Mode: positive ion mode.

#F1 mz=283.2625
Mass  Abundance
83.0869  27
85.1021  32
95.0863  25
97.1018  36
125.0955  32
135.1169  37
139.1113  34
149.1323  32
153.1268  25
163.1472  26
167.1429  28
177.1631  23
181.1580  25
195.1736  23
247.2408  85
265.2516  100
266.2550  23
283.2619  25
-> Ion formula C18H35O2+; adduct and structure open. Confidence 1.00. Retention 391 s.
Peak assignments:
283.2619: precursor
265.2516: C18H33O+
247.2408: C18H31+
195.1736: C13H23O+
181.1580: C12H21O+
167.1429: C11H19O+
153.1268: C10H17O+
149.1323: C11H17+
139.1113: C9H15O+
135.1169: C10H15+
125.0955: C8H13O+
97.1018: C7H13+

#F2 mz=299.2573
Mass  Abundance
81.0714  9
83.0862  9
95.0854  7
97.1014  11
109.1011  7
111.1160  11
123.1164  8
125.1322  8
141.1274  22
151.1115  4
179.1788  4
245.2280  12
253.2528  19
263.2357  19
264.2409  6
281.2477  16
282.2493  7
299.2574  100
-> Ion formula C18H35O3+; adduct and structure open. Confidence 1.00. Retention 399 s.
Peak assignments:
299.2574: precursor
281.2477: C18H33O2+
263.2357: C18H31O+
253.2528: C17H33O+
179.1788: C13H23+
151.1115: C10H15O+
141.1274: C9H17O+
125.1322: C9H17+
123.1164: C9H15+
111.1160: C8H15+
109.1011: C8H13+
97.1014: C7H13+
95.0854: C7H11+
83.0862: C6H11+

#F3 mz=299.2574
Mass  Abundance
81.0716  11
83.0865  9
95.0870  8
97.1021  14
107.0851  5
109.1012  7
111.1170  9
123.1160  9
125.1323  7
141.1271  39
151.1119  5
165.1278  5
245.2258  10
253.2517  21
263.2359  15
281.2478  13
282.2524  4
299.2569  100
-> Ion formula C18H35O3+; adduct and structure open. Confidence 1.00. Retention 400 s.
Peak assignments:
299.2569: precursor
281.2478: C18H33O2+
263.2359: C18H31O+
253.2517: C17H33O+
245.2258: C18H29+
151.1119: C10H15O+
141.1271: C9H17O+
125.1323: C9H17+
123.1160: C9H15+
111.1170: C8H15+
109.1012: C8H13+
107.0851: C8H11+

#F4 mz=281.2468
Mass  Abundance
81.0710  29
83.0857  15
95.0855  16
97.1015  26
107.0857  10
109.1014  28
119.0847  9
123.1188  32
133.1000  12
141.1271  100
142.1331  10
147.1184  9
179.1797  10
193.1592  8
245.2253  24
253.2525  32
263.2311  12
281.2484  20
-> Ion formula C18H33O2+; adduct and structure open. Confidence 1.00. Retention 401 s.
Peak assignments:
281.2484: precursor
253.2525: C17H33O+
245.2253: C18H29+
179.1797: C13H23+
141.1271: C9H17O+
133.1000: C10H13+
119.0847: C9H11+
109.1014: C8H13+
107.0857: C8H11+
97.1015: C7H13+
95.0855: C7H11+
83.0857: C6H11+

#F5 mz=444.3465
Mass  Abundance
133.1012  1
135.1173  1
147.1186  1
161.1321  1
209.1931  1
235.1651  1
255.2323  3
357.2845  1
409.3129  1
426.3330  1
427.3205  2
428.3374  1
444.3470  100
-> Ion formula C28H46NO3+; adduct and structure open. Confidence 0.99. Retention 408 s.
Candidates, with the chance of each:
9% CC(CCC(=O)N(C)OC1CC1)C1CCC2C3CC=C4CC(O)CCC4(C)C3CCC12C as [M+H]+
7% COC(=O)C12CCC(C)(C)CC1C1=CCC3C4(C)CCC(=O)C4CCC3(C)C1(C)CC2 as [M+NH4]+
6% CC(C)C1C=CC(C)(C2CCC3C4CC=C5CC(O)CCC5(C)C4CCC32C)OC1=O as [M+NH4]+
78% other
Peak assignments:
444.3470: precursor
427.3205: C28H43O3+
426.3330: C28H44NO2+
255.2323: C16H31O2+
161.1321: C12H17+
135.1173: C10H15+
133.1012: C10H13+

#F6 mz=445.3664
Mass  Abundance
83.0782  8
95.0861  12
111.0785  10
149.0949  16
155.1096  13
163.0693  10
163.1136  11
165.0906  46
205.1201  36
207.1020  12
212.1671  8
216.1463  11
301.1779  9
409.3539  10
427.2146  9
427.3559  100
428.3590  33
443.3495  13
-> Ion formula C29H49O3+; adduct and structure open. Confidence 0.98. Retention 449 s.
Peak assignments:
427.3559: C29H47O2+
207.1020: C12H15O3+
165.0906: C10H13O2+
149.0949: C10H13O+
95.0861: C7H11+

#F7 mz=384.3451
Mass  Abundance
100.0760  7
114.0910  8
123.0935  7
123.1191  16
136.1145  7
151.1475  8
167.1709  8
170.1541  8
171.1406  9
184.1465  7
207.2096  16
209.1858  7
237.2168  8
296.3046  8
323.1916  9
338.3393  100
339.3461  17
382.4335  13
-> Ion formula C23H46NO3+; adduct and structure open. Confidence 0.92. Retention 463 s.
Peak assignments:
338.3393: C22H44NO+
207.2096: C15H27+
170.1541: C10H20NO+
151.1475: C11H19+
114.0910: C6H12NO+
100.0760: C5H10NO+

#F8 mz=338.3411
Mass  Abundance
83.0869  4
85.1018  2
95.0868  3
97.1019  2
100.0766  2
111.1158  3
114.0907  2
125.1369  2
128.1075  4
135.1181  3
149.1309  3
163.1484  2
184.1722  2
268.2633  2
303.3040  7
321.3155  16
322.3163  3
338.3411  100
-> Ion C22H44NO+, likely [M+H]+ of C22H43NO; structure open. Confidence 0.97. Retention 502 s.
Peak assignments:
338.3411: precursor
321.3155: C22H41O+
303.3040: C22H39+
268.2633: C17H34NO+
163.1484: C12H19+
128.1075: C7H14NO+
114.0907: C6H12NO+
111.1158: C8H15+
97.1019: C7H13+
85.1018: C6H13+

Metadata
Species: Homo sapiens
Instrument: maXis impact HD
Preparation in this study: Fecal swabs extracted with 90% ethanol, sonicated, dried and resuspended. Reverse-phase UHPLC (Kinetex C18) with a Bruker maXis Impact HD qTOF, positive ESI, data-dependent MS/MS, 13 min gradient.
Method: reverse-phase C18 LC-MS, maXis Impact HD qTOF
Material: stool (fecal swab)
Extract: 90% ethanol-water
Data set: American Gut Phase 1 - Metabolomics
